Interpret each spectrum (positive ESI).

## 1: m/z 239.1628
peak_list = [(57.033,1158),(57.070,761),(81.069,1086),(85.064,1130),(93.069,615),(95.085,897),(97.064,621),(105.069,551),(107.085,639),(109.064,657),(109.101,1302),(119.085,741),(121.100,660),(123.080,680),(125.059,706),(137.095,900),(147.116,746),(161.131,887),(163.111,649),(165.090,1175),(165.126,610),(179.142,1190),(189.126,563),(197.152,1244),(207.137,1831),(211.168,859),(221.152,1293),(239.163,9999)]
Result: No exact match. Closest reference: Methyl jasmonate, CCC=CCC1C(=O)CCC1CC(=O)OC ([M+H]+ 225.1485), shifted by +14.0157 (+CH2). (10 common, 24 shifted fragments) So [M+H]+ of C14H22O3. The link is tentative. Retention time: 8.3 min.
Fragment ions: 57.033 C3H5O+ (loss of C11H18O2); 57.070 C4H9+ (loss of C10H14O3); 81.069 C6H9+ (loss of C8H14O3); 85.064 C5H9O+ (loss of C9H14O2); 93.069 C7H9+ (loss of C7H14O3); 95.085 C7H11+ (loss of C7H12O3); 97.064 C6H9O+ (loss of C8H14O2); 105.069 C8H9+ (loss of C6H14O3); 107.085 C8H11+ (loss of C6H12O3); 109.064 C7H9O+ (loss of C7H14O2); 109.101 C8H13+ (loss of C6H10O3); 119.085 C9H11+ (loss of C5H12O3); 123.080 C8H11O+ (loss of C6H12O2); 137.095 C9H13O+ (loss of C5H10O2); 147.116 C11H15+ (loss of C3H8O3); 161.131 C12H17+ (loss of C2H6O3); 163.111 C11H15O+ (loss of C3H8O2); 165.090 C10H13O2+ (loss of C4H10O); 165.126 C11H17O+ (loss of C3H6O2); 179.142 C12H19O+ (loss of C2H4O2); 189.126 C13H17O+ (loss of CH6O2); 207.137 C13H19O2+ (loss of CH4O); 221.152 C14H21O2+ (loss of H2O); 239.163 precursor

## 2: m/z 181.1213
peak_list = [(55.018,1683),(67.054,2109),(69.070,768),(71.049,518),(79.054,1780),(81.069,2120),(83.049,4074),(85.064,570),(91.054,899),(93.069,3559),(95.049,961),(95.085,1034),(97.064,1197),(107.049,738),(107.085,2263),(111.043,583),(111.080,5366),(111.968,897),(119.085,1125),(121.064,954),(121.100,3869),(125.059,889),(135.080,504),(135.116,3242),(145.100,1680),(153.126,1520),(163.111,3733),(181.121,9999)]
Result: Composition C11H17O2+; not identified further. (p = 1.00). Retention time: 8.3 min.
Fragment ions: 55.018 C3H3O+ (loss of C8H14O); 67.054 C5H7+ (loss of C6H10O2); 69.070 C5H9+ (loss of C6H8O2); 71.049 C4H7O+ (loss of C7H10O); 79.054 C6H7+ (loss of C5H10O2); 81.069 C6H9+ (loss of C5H8O2); 83.049 C5H7O+ (loss of C6H10O); 85.064 C5H9O+ (loss of C6H8O); 91.054 C7H7+ (loss of C4H10O2); 93.069 C7H9+ (loss of C4H8O2); 95.049 C6H7O+ (loss of C5H10O); 95.085 C7H11+ (loss of C4H6O2); 97.064 C6H9O+ (loss of C5H8O); 107.049 C7H7O+ (loss of C4H10O); 107.085 C8H11+ (loss of C3H6O2); 111.043 C6H7O2+ (loss of C5H10); 111.080 C7H11O+ (loss of C4H6O); 119.085 C9H11+ (loss of C2H6O2); 121.064 C8H9O+ (loss of C3H8O); 125.059 C7H9O2+ (loss of C4H8); 135.080 C9H11O+ (loss of C2H6O); 135.116 C10H15+ (loss of CH2O2); 145.100 C11H13+ (loss of 2 H2O); 153.126 C10H17O+ (loss of CO); 163.111 C11H15O+ (loss of H2O); 181.121 precursor

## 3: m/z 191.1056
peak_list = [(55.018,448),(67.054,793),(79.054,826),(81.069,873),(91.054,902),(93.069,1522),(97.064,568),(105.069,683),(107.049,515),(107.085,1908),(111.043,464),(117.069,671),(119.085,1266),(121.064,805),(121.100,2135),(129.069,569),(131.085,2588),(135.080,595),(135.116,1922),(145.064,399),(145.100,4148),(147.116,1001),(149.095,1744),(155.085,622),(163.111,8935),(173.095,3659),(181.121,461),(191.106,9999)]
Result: Composition C12H15O2+; not identified further. (p = 1.00). Retention time: 8.3 min.
Fragment ions: 55.018 C3H3O+ (loss of C9H12O); 67.054 C5H7+ (loss of C7H8O2); 79.054 C6H7+ (loss of C6H8O2); 81.069 C6H9+ (loss of C6H6O2); 91.054 C7H7+ (loss of C5H8O2); 93.069 C7H9+ (loss of C5H6O2); 97.064 C6H9O+ (loss of C6H6O); 105.069 C8H9+ (loss of C4H6O2); 107.049 C7H7O+ (loss of C5H8O); 107.085 C8H11+ (loss of C4H4O2); 111.043 C6H7O2+ (loss of C6H8); 117.069 C9H9+ (loss of C3H6O2); 119.085 C9H11+ (loss of C3H4O2); 121.064 C8H9O+ (loss of C4H6O); 129.069 C10H9+ (loss of C2H6O2); 131.085 C10H11+ (loss of C2H4O2); 135.080 C9H11O+ (loss of C3H4O); 135.116 C10H15+ (loss of C2O2); 145.064 C10H9O+ (loss of C2H6O); 145.100 C11H13+ (loss of CH2O2); 147.116 C11H15+ (loss of CO2); 149.095 C10H13O+ (loss of C2H2O); 155.085 C12H11+ (loss of 2 H2O); 163.111 C11H15O+ (loss of CO); 173.095 C12H13O+ (loss of H2O); 191.106 precursor

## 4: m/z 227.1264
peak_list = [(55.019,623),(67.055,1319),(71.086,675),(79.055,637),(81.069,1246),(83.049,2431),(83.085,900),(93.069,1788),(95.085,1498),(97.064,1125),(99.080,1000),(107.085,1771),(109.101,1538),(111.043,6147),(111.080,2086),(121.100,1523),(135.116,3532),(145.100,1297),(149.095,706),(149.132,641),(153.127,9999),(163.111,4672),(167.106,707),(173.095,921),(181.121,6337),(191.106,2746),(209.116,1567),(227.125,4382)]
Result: Composition C12H19O4+; not identified further. (p = 1.00). Retention time: 8.3 min.
Fragment ions: 67.055 C5H7+ (loss of C7H12O4); 71.086 C5H11+ (loss of C7H8O4); 79.055 C6H7+ (loss of C6H12O4); 81.069 C6H9+ (loss of C6H10O4); 83.049 C5H7O+ (loss of C7H12O3); 83.085 C6H11+ (loss of C6H8O4); 93.069 C7H9+ (loss of C5H10O4); 95.085 C7H11+ (loss of C5H8O4); 97.064 C6H9O+ (loss of C6H10O3); 99.080 C6H11O+ (loss of C6H8O3); 107.085 C8H11+ (loss of C4H8O4); 109.101 C8H13+ (loss of C4H6O4); 111.043 C6H7O2+ (loss of C6H12O2); 111.080 C7H11O+ (loss of C5H8O3); 135.116 C10H15+ (loss of C2H4O4); 145.100 C11H13+ (loss of CH6O4); 149.095 C10H13O+ (loss of C2H6O3); 149.132 C11H17+ (loss of CH2O4); 153.127 C10H17O+ (loss of C2H2O3); 163.111 C11H15O+ (loss of CH2O2 + H2O); 167.106 C10H15O2+ (loss of C2H4O2); 173.095 C12H13O+ (loss of 3 H2O); 181.121 C11H17O2+ (loss of CH2O2); 191.106 C12H15O2+ (loss of 2 H2O); 209.116 C12H17O3+ (loss of H2O); 227.125 precursor

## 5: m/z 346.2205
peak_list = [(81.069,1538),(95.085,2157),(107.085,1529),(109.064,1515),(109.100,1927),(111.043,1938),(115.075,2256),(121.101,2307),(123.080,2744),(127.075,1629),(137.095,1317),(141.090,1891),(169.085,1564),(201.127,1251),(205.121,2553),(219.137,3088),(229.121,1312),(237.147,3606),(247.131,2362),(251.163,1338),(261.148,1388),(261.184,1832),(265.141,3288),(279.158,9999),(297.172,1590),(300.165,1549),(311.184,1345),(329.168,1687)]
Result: C17H32NO6+; most likely C17H28O6 as [M+NH4]+. No structure assigned. (p = 0.99). Retention time: 8.3 min.
Fragment ions: 81.069 C6H9+; 95.085 C7H11+; 107.085 C8H11+; 109.064 C7H9O+; 109.100 C8H13+; 111.043 C6H7O2+; 115.075 C6H11O2+; 123.080 C8H11O+; 127.075 C7H11O2+; 137.095 C9H13O+; 141.090 C8H13O2+; 169.085 C9H13O3+ (loss of C8H19NO3); 201.127 C14H17O+ (loss of C3H15NO5); 219.137 C14H19O2+ (loss of C3H13NO4); 229.121 C15H17O2+ (loss of C2H15NO4); 237.147 C14H21O3+ (loss of C3H11NO3); 247.131 C15H19O3+ (loss of C2H13NO3); 251.163 C15H23O3+ (loss of C2H9NO3); 261.148 C16H21O3+ (loss of CH11NO3); 279.158 C16H23O4+ (loss of CH9NO2); 311.184 C17H27O5+ (loss of H2O + NH3)

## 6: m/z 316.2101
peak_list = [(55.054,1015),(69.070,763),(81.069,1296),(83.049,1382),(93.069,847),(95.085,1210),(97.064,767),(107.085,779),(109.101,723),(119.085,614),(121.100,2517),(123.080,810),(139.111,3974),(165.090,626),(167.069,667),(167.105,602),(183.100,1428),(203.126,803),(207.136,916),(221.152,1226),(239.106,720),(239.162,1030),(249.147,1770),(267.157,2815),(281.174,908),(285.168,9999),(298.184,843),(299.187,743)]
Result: Composition C16H30NO5+; not identified further. (p = 1.00). Retention time: 8.3 min.
Fragment ions: 55.054 C4H7+; 69.070 C5H9+; 81.069 C6H9+; 83.049 C5H7O+; 93.069 C7H9+; 95.085 C7H11+; 97.064 C6H9O+; 107.085 C8H11+; 109.101 C8H13+; 119.085 C9H11+ (loss of C7H19NO5); 123.080 C8H11O+ (loss of C8H19NO4); 139.111 C9H15O+ (loss of C7H15NO4); 165.090 C10H13O2+ (loss of C6H17NO3); 167.069 C9H11O3+ (loss of C7H19NO2); 167.105 C10H15O2+ (loss of C6H15NO3); 183.100 C10H15O3+ (loss of C6H15NO2); 203.126 C10H19O4+ (loss of C6H11NO); 207.136 C13H19O2+ (loss of C3H11NO3); 221.152 C14H21O2+ (loss of C2H9NO3); 239.162 C14H23O3+ (loss of C2H7NO2); 249.147 C15H21O3+ (loss of CH9NO2); 267.157 C15H23O4+ (loss of CH7NO); 281.174 C16H25O4+ (loss of H2O + NH3); 285.168 C15H25O5+ (loss of CH5N)

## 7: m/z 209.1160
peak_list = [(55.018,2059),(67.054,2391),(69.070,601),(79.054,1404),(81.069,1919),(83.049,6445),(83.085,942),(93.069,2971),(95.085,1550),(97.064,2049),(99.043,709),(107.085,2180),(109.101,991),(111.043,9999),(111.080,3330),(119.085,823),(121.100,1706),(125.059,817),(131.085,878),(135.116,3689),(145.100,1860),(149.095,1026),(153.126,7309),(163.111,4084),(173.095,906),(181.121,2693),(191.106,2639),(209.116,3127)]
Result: Composition C12H17O3+; not identified further. (p = 1.00). Retention time: 8.3 min.
Fragment ions: 55.018 C3H3O+ (loss of C9H14O2); 67.054 C5H7+ (loss of C7H10O3); 69.070 C5H9+ (loss of C7H8O3); 79.054 C6H7+ (loss of C6H10O3); 81.069 C6H9+ (loss of C6H8O3); 83.049 C5H7O+ (loss of C7H10O2); 83.085 C6H11+ (loss of C6H6O3); 93.069 C7H9+ (loss of C5H8O3); 95.085 C7H11+ (loss of C5H6O3); 97.064 C6H9O+ (loss of C6H8O2); 99.043 C5H7O2+ (loss of C7H10O); 107.085 C8H11+ (loss of C4H6O3); 109.101 C8H13+ (loss of C4H4O3); 111.043 C6H7O2+ (loss of C6H10O); 111.080 C7H11O+ (loss of C5H6O2); 119.085 C9H11+ (loss of C3H6O3); 125.059 C7H9O2+ (loss of C5H8O); 131.085 C10H11+ (loss of C2H6O3); 135.116 C10H15+ (loss of C2H2O3); 145.100 C11H13+ (loss of CH2O2 + H2O); 149.095 C10H13O+ (loss of C2H4O2); 153.126 C10H17O+ (loss of C2O2); 163.111 C11H15O+ (loss of CH2O2); 173.095 C12H13O+ (loss of 2 H2O); 181.121 C11H17O2+ (loss of CO); 191.106 C12H15O2+ (loss of H2O); 209.116 precursor

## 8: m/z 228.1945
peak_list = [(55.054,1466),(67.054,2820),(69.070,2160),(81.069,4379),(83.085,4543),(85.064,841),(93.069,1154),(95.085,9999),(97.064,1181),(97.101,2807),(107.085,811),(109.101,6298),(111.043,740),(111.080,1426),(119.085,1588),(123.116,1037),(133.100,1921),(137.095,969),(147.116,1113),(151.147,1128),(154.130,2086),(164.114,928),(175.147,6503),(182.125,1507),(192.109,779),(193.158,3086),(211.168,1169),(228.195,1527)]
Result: Composition C13H26NO2+; not identified further. Likely class: Fatty Acyls. (p = 1.00). Retention time: 8.3 min.
Fragment ions: 55.054 C4H7+ (loss of C9H19NO2); 67.054 C5H7+ (loss of C8H19NO2); 69.070 C5H9+ (loss of C8H17NO2); 81.069 C6H9+ (loss of C7H17NO2); 83.085 C6H11+ (loss of C7H15NO2); 85.064 C5H9O+ (loss of C8H17NO); 93.069 C7H9+ (loss of C6H17NO2); 95.085 C7H11+ (loss of C6H15NO2); 97.064 C6H9O+ (loss of C7H17NO); 97.101 C7H13+ (loss of C6H13NO2); 107.085 C8H11+ (loss of C5H15NO2); 109.101 C8H13+ (loss of C5H13NO2); 111.043 C6H7O2+ (loss of C7H19N); 111.080 C7H11O+ (loss of C6H15NO); 119.085 C9H11+ (loss of C4H15NO2); 123.116 C9H15+ (loss of C4H11NO2); 133.100 C10H13+ (loss of C3H13NO2); 147.116 C11H15+ (loss of C2H11NO2); 151.147 C11H19+ (loss of C2H7NO2); 175.147 C13H19+ (loss of 2 H2O + NH3); 193.158 C13H21O+ (loss of H2O + NH3); 211.168 C13H23O2+ (loss of NH3); 228.195 precursor

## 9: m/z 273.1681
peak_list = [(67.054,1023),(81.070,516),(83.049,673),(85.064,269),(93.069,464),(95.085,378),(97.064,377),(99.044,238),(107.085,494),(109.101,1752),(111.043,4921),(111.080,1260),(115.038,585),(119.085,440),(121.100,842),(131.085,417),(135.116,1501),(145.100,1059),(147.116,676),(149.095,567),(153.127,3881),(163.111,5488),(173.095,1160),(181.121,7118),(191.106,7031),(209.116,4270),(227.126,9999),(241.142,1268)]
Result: C14H25O5+; most likely C14H24O5 as [M+H]+. No structure assigned. (p = 1.00). Retention time: 8.3 min.
Fragment ions: 67.054 C5H7+; 81.070 C6H9+ (loss of C8H16O5); 83.049 C5H7O+ (loss of C9H18O4); 93.069 C7H9+ (loss of C7H16O5); 107.085 C8H11+ (loss of C6H14O5); 109.101 C8H13+ (loss of C6H12O5); 111.043 C6H7O2+ (loss of C8H18O3); 111.080 C7H11O+ (loss of C7H14O4); 115.038 C5H7O3+ (loss of C9H18O2); 119.085 C9H11+ (loss of C5H14O5); 131.085 C10H11+ (loss of C4H14O5); 135.116 C10H15+ (loss of C4H10O5); 145.100 C11H13+ (loss of C3H12O5); 147.116 C11H15+ (loss of C3H10O5); 149.095 C10H13O+ (loss of C4H12O4); 153.127 C10H17O+ (loss of C4H8O4); 163.111 C11H15O+ (loss of C3H10O4); 173.095 C12H13O+ (loss of C2H12O4); 181.121 C11H17O2+ (loss of C3H8O3); 191.106 C12H15O2+ (loss of C2H10O3); 209.116 C12H17O3+ (loss of C2H8O2); 227.126 C12H19O4+ (loss of C2H6O); 241.142 C13H21O4+ (loss of CH4O)

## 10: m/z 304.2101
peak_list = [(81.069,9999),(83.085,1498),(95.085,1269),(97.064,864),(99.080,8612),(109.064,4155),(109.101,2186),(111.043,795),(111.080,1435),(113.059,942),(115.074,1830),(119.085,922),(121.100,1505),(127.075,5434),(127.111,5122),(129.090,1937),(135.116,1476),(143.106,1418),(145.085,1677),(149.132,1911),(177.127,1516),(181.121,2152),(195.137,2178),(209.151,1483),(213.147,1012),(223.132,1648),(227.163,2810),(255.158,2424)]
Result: Composition C15H30NO5+; not identified further. (p = 0.91). Retention time: 8.3 min.
Fragment ions: 81.069 C6H9+; 83.085 C6H11+; 95.085 C7H11+; 97.064 C6H9O+; 99.080 C6H11O+; 109.064 C7H9O+ (loss of C8H21NO4); 109.101 C8H13+ (loss of C7H17NO5); 111.043 C6H7O2+ (loss of C9H23NO3); 111.080 C7H11O+ (loss of C8H19NO4); 113.059 C6H9O2+ (loss of C9H21NO3); 115.074 C6H11O2+ (loss of C9H19NO3); 119.085 C9H11+ (loss of C6H19NO5); 127.075 C7H11O2+ (loss of C8H19NO3); 127.111 C8H15O+ (loss of C7H15NO4); 129.090 C7H13O2+ (loss of C8H17NO3); 135.116 C10H15+ (loss of C5H15NO5); 143.106 C8H15O2+ (loss of C7H15NO3); 145.085 C7H13O3+ (loss of C8H17NO2); 149.132 C11H17+ (loss of C4H13NO5); 177.127 C12H17O+ (loss of C3H13NO4); 195.137 C12H19O2+ (loss of C3H11NO3); 213.147 C12H21O3+ (loss of C3H9NO2); 223.132 C13H19O3+ (loss of C2H11NO2); 227.163 C13H23O3+ (loss of C2H7NO2); 255.158 C14H23O4+ (loss of CH7NO)

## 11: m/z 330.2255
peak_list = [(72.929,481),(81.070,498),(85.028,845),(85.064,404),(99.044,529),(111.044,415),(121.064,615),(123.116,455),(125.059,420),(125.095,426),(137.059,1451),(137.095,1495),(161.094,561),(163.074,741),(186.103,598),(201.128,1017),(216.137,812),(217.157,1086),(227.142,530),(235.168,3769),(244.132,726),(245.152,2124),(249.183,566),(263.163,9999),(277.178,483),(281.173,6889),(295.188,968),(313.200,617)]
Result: C17H32NO5+; most likely C17H28O5 as [M+NH4]+. No structure assigned. (p = 0.99). Retention time: 8.3 min.
Fragment ions: 81.070 C6H9+; 85.028 C4H5O2+; 85.064 C5H9O+; 99.044 C5H7O2+; 111.044 C6H7O2+; 121.064 C8H9O+; 123.116 C9H15+; 125.059 C7H9O2+; 125.095 C8H13O+; 137.059 C8H9O2+ (loss of C9H23NO3); 137.095 C9H13O+ (loss of C8H19NO4); 161.094 C11H13O+ (loss of C6H19NO4); 163.074 C10H11O2+ (loss of C7H21NO3); 216.137 C14H18NO+ (loss of C3H14O4); 217.157 C15H21O+ (loss of C2H11NO4); 227.142 C16H19O+ (loss of CH13NO4); 235.168 C15H23O2+ (loss of C2H9NO3); 245.152 C16H21O2+ (loss of CH11NO3); 249.183 C16H25O2+ (loss of CH7NO3); 263.163 C16H23O3+ (loss of CH9NO2); 277.178 C17H25O3+ (loss of 2 H2O + NH3); 281.173 C16H25O4+ (loss of CH7NO); 295.188 C17H27O4+ (loss of H2O + NH3)

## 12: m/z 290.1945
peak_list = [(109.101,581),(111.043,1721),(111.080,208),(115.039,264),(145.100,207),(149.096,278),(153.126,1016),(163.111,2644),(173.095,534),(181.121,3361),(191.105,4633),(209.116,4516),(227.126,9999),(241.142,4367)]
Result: C14H28NO5+; most likely C14H24O5 as [M+NH4]+. No structure assigned. (p = 1.00). Retention time: 8.3 min.
Fragment ions: 109.101 C8H13+ (loss of C6H15NO5); 111.043 C6H7O2+ (loss of C8H21NO3); 153.126 C10H17O+ (loss of C4H11NO4); 163.111 C11H15O+ (loss of C3H13NO4); 173.095 C12H13O+ (loss of C2H15NO4); 181.121 C11H17O2+ (loss of C3H11NO3); 191.105 C12H15O2+ (loss of C2H13NO3); 209.116 C12H17O3+ (loss of C2H11NO2); 227.126 C12H19O4+ (loss of C2H9NO); 241.142 C13H21O4+ (loss of CH7NO)

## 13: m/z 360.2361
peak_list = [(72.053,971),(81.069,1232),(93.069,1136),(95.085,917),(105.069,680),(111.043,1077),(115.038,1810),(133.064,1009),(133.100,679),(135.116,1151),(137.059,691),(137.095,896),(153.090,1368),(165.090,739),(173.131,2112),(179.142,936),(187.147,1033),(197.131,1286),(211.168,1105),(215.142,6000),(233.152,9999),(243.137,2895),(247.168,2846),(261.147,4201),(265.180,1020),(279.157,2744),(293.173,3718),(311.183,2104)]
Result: C18H34NO6+; most likely C18H30O6 as [M+NH4]+. No structure assigned. (p = 0.97). Retention time: 8.4 min.
Fragment ions: 81.069 C6H9+; 93.069 C7H9+; 95.085 C7H11+; 105.069 C8H9+; 111.043 C6H7O2+; 115.038 C5H7O3+; 133.064 C9H9O+; 133.100 C10H13+; 135.116 C10H15+; 137.059 C8H9O2+; 137.095 C9H13O+; 153.090 C9H13O2+; 165.090 C10H13O2+ (loss of C8H21NO4); 173.131 C13H17+ (loss of C5H17NO6); 179.142 C12H19O+ (loss of C6H15NO5); 187.147 C14H19+ (loss of C4H15NO6); 197.131 C15H17+ (loss of C3H17NO6); 211.168 C13H23O2+ (loss of C5H11NO4); 215.142 C15H19O+ (loss of C3H15NO5); 233.152 C15H21O2+ (loss of C3H13NO4); 243.137 C16H19O2+ (loss of C2H15NO4); 247.168 C16H23O2+ (loss of C2H11NO4); 261.147 C16H21O3+ (loss of C2H13NO3); 279.157 C16H23O4+ (loss of C2H11NO2); 293.173 C17H25O4+ (loss of CH9NO2); 311.183 C17H27O5+ (loss of CH7NO)

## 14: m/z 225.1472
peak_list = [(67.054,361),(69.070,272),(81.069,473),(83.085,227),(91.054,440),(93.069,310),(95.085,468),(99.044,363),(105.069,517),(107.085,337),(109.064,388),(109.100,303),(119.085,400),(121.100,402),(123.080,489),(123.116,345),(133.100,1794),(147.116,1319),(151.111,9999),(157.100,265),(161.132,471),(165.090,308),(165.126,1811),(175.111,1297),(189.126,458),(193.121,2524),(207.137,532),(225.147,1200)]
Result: Composition C13H21O3+; not identified further. (p = 1.00). Retention time: 8.4 min.
Fragment ions: 81.069 C6H9+ (loss of C7H12O3); 91.054 C7H7+ (loss of C6H14O3); 95.085 C7H11+ (loss of C6H10O3); 105.069 C8H9+ (loss of C5H12O3); 119.085 C9H11+ (loss of C4H10O3); 123.080 C8H11O+ (loss of C5H10O2); 133.100 C10H13+ (loss of C3H8O3); 147.116 C11H15+ (loss of C2H6O3); 151.111 C10H15O+ (loss of C3H6O2); 161.132 C12H17+ (loss of CH2O2 + H2O); 165.126 C11H17O+ (loss of C2H4O2); 175.111 C12H15O+ (loss of CH6O2); 189.126 C13H17O+ (loss of 2 H2O); 193.121 C12H17O2+ (loss of CH4O); 207.137 C13H19O2+ (loss of H2O); 225.147 precursor

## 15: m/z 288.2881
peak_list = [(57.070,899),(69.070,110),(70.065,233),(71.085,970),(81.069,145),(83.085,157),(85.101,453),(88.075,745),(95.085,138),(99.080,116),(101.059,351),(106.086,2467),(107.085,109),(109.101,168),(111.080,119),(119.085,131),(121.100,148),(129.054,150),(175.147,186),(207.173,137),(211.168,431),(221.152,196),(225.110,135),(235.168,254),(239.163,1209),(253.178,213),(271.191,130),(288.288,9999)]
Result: Composition C17H38NO2+; not identified further. (p = 0.99). Retention time: 8.4 min.
Fragment ions: 57.070 C4H9+; 69.070 C5H9+; 71.085 C5H11+; 81.069 C6H9+; 83.085 C6H11+; 85.101 C6H13+; 95.085 C7H11+ (loss of C10H27NO2); 99.080 C6H11O+ (loss of C11H27NO); 101.059 C5H9O2+ (loss of C12H29N); 107.085 C8H11+ (loss of C9H27NO2); 109.101 C8H13+ (loss of C9H25NO2); 111.080 C7H11O+ (loss of C10H27NO); 288.288 precursor

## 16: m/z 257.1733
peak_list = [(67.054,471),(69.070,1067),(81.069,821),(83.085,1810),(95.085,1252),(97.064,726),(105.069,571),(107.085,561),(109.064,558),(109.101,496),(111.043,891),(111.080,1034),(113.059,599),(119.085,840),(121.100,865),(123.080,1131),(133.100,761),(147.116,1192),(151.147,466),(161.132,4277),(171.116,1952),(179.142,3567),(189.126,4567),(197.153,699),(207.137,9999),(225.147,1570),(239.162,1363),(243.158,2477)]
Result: C14H25O4+; most likely C14H24O4 as [M+H]+. No structure assigned. (p = 0.97). Retention time: 8.4 min.
Fragment ions: 67.054 C5H7+ (loss of C9H18O4); 69.070 C5H9+ (loss of C9H16O4); 81.069 C6H9+ (loss of C8H16O4); 83.085 C6H11+ (loss of C8H14O4); 95.085 C7H11+ (loss of C7H14O4); 97.064 C6H9O+ (loss of C8H16O3); 105.069 C8H9+ (loss of C6H16O4); 107.085 C8H11+ (loss of C6H14O4); 109.064 C7H9O+ (loss of C7H16O3); 109.101 C8H13+ (loss of C6H12O4); 111.043 C6H7O2+ (loss of C8H18O2); 111.080 C7H11O+ (loss of C7H14O3); 113.059 C6H9O2+ (loss of C8H16O2); 119.085 C9H11+ (loss of C5H14O4); 123.080 C8H11O+ (loss of C6H14O3); 133.100 C10H13+ (loss of C4H12O4); 147.116 C11H15+ (loss of C3H10O4); 151.147 C11H19+ (loss of C3H6O4); 161.132 C12H17+ (loss of C2H8O4); 171.116 C13H15+ (loss of CH10O4); 179.142 C12H19O+ (loss of C2H6O3); 189.126 C13H17O+ (loss of CH8O3); 197.153 C12H21O2+ (loss of C2H4O2); 207.137 C13H19O2+ (loss of CH6O2); 225.147 C13H21O3+ (loss of CH4O); 239.162 C14H23O3+ (loss of H2O); 243.158 C13H23O4+ (loss of CH2)

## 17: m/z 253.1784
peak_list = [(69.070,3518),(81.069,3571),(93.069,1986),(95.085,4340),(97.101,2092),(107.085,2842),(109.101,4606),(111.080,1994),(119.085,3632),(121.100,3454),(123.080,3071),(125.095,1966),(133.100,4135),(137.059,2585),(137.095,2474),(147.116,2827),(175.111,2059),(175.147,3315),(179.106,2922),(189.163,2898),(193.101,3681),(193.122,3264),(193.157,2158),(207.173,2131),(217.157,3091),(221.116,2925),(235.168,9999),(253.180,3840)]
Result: Composition C15H25O3+; not identified further. (p = 1.00). Retention time: 8.4 min.
Fragment ions: 69.070 C5H9+ (loss of C10H16O3); 81.069 C6H9+ (loss of C9H16O3); 93.069 C7H9+ (loss of C8H16O3); 95.085 C7H11+ (loss of C8H14O3); 97.101 C7H13+ (loss of C8H12O3); 107.085 C8H11+ (loss of C7H14O3); 109.101 C8H13+ (loss of C7H12O3); 111.080 C7H11O+ (loss of C8H14O2); 119.085 C9H11+ (loss of C6H14O3); 123.080 C8H11O+ (loss of C7H14O2); 125.095 C8H13O+ (loss of C7H12O2); 133.100 C10H13+ (loss of C5H12O3); 137.059 C8H9O2+ (loss of C7H16O); 137.095 C9H13O+ (loss of C6H12O2); 147.116 C11H15+ (loss of C4H10O3); 175.111 C12H15O+ (loss of C3H10O2); 175.147 C13H19+ (loss of C2H6O3); 179.106 C11H15O2+ (loss of C4H10O); 189.163 C14H21+ (loss of CH2O2 + H2O); 193.122 C12H17O2+ (loss of C3H8O); 193.157 C13H21O+ (loss of C2H4O2); 207.173 C14H23O+ (loss of CH2O2); 217.157 C15H21O+ (loss of 2 H2O); 235.168 C15H23O2+ (loss of H2O); 253.180 precursor

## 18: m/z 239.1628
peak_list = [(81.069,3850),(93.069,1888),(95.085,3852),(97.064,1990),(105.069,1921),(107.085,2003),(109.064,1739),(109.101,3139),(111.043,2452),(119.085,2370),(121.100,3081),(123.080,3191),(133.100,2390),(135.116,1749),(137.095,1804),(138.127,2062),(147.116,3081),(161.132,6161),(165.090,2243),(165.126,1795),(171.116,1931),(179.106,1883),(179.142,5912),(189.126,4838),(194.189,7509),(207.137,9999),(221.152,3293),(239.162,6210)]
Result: Composition C14H23O3+; not identified further. (p = 1.00). Retention time: 8.4 min.
Fragment ions: 81.069 C6H9+ (loss of C8H14O3); 93.069 C7H9+ (loss of C7H14O3); 95.085 C7H11+ (loss of C7H12O3); 97.064 C6H9O+ (loss of C8H14O2); 105.069 C8H9+ (loss of C6H14O3); 107.085 C8H11+ (loss of C6H12O3); 109.064 C7H9O+ (loss of C7H14O2); 109.101 C8H13+ (loss of C6H10O3); 111.043 C6H7O2+ (loss of C8H16O); 119.085 C9H11+ (loss of C5H12O3); 123.080 C8H11O+ (loss of C6H12O2); 133.100 C10H13+ (loss of C4H10O3); 135.116 C10H15+ (loss of C4H8O3); 137.095 C9H13O+ (loss of C5H10O2); 147.116 C11H15+ (loss of C3H8O3); 161.132 C12H17+ (loss of C2H6O3); 165.090 C10H13O2+ (loss of C4H10O); 165.126 C11H17O+ (loss of C3H6O2); 171.116 C13H15+ (loss of CH8O3); 179.106 C11H15O2+ (loss of C3H8O); 179.142 C12H19O+ (loss of C2H4O2); 189.126 C13H17O+ (loss of CH6O2); 207.137 C13H19O2+ (loss of CH4O); 221.152 C14H21O2+ (loss of H2O); 239.162 precursor

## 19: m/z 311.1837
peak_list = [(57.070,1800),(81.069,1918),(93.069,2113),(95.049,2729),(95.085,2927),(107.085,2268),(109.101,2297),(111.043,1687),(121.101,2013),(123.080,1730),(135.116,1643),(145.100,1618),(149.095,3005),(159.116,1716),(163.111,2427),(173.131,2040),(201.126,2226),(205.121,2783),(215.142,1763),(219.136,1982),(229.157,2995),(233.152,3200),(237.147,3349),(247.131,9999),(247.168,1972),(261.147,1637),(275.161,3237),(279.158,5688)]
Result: Composition C17H27O5+; not identified further. (p = 1.00). Retention time: 8.4 min.
Fragment ions: 57.070 C4H9+; 81.069 C6H9+; 93.069 C7H9+; 95.049 C6H7O+; 95.085 C7H11+; 107.085 C8H11+; 109.101 C8H13+; 111.043 C6H7O2+; 123.080 C8H11O+ (loss of C9H16O4); 135.116 C10H15+ (loss of C7H12O5); 145.100 C11H13+ (loss of C6H14O5); 149.095 C10H13O+ (loss of C7H14O4); 159.116 C12H15+ (loss of C5H12O5); 163.111 C11H15O+ (loss of C6H12O4); 173.131 C13H17+ (loss of C4H10O5); 201.126 C14H17O+ (loss of C3H10O4); 205.121 C13H17O2+ (loss of C4H10O3); 215.142 C15H19O+ (loss of C2H8O4); 219.136 C14H19O2+ (loss of C3H8O3); 229.157 C16H21O+ (loss of CH6O4); 233.152 C15H21O2+ (loss of C2H6O3); 237.147 C14H21O3+ (loss of C3H6O2); 247.131 C15H19O3+ (loss of C2H8O2); 247.168 C16H23O2+ (loss of CH2O2 + H2O); 261.147 C16H21O3+ (loss of CH6O2); 279.158 C16H23O4+ (loss of CH4O)

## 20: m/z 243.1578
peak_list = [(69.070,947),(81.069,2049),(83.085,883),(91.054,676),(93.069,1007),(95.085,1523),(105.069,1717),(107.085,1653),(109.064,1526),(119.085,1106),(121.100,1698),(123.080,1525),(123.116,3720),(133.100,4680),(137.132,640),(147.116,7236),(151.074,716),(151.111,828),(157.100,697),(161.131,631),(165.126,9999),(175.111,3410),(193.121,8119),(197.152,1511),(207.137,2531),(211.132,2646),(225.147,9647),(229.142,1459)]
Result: Composition C13H23O4+; not identified further. (p = 1.00) Possibly an in-source product of scan 16. Retention time: 8.4 min.
Fragment ions: 69.070 C5H9+ (loss of C8H14O4); 81.069 C6H9+ (loss of C7H14O4); 83.085 C6H11+ (loss of C7H12O4); 91.054 C7H7+ (loss of C6H16O4); 93.069 C7H9+ (loss of C6H14O4); 95.085 C7H11+ (loss of C6H12O4); 105.069 C8H9+ (loss of C5H14O4); 107.085 C8H11+ (loss of C5H12O4); 109.064 C7H9O+ (loss of C6H14O3); 119.085 C9H11+ (loss of C4H12O4); 123.080 C8H11O+ (loss of C5H12O3); 123.116 C9H15+ (loss of C4H8O4); 133.100 C10H13+ (loss of C3H10O4); 137.132 C10H17+ (loss of C3H6O4); 147.116 C11H15+ (loss of C2H8O4); 151.111 C10H15O+ (loss of C3H8O3); 157.100 C12H13+ (loss of CH10O4); 161.131 C12H17+ (loss of CH6O4); 165.126 C11H17O+ (loss of C2H6O3); 175.111 C12H15O+ (loss of CH8O3); 193.121 C12H17O2+ (loss of CH6O2); 197.152 C12H21O2+ (loss of CH2O2); 207.137 C13H19O2+ (loss of 2 H2O); 211.132 C12H19O3+ (loss of CH4O); 225.147 C13H21O3+ (loss of H2O); 229.142 C12H21O4+ (loss of CH2)

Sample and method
Listed for the study as a whole: environmental samples, Synechococcus
Instrument: Q Exactive Plus
Study design: Interlaboratory comparison of LC-MS analysis of marine dissolved organic matter and algal extracts. Samples include an algal extract (A), a marine sample (M), and mixtures of the algal extract spiked into M at different amounts, run in triplicate.
Preparation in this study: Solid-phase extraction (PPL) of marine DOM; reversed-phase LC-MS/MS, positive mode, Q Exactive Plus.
Method: positive mode MS2, Q Exactive Plus
Material: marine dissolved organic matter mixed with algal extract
Dataset: DOM Inter-Laboratory-LCMS-2021-Lab030
